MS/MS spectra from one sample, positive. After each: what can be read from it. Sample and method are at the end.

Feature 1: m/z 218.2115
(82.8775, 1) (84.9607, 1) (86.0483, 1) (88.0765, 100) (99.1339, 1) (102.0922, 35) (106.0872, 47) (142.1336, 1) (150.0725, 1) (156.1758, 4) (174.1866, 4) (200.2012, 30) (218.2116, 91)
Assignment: Composition C12H28NO2+; not identified further. Estimated probability 1.00. tR 482 s.
Peaks: 156.1758 C10H22N+ loss of C2H6O2 | 200.2012 C12H26NO+ loss of H2O | 218.2116 precursor

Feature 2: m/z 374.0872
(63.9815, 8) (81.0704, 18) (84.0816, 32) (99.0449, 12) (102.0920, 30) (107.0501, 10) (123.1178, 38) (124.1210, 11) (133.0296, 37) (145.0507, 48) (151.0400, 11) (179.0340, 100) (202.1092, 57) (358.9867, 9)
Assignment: Composition C18H16NO8+; not identified further. Another ion of the same compound would help confirm this. Estimated probability 0.93. tR 484 s.
Peaks: 81.0704 C6H9+ | 99.0449 C5H7O2+ | 107.0501 C7H7O+ | 133.0296 C8H5O2+ | 145.0507 C6H9O4+ | 151.0400 C8H7O3+ | 179.0340 C9H7O4+ loss of C9H9NO4

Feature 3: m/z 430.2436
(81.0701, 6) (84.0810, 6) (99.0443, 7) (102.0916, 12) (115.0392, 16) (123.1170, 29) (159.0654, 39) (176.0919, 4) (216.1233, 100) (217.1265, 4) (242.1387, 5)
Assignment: Composition C21H36NO8+; not identified further. Class: Carboxylic acids and derivatives. Estimated probability 0.99. tR 431 s.
Peaks: 81.0701 C6H9+ | 84.0810 C5H10N+ | 99.0443 C5H7O2+ | 102.0916 C5H12NO+ | 115.0392 C5H7O3+ | 123.1170 C9H15+ | 159.0654 C7H11O4+ | 216.1233 C10H18NO4+ | 242.1387 C12H20NO4+ loss of C9H16O4

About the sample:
Acquired on: Thermo Fusion
Run type: standard
Material: metabolite standards
Title: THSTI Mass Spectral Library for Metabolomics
Keywords: metabolomics, standards
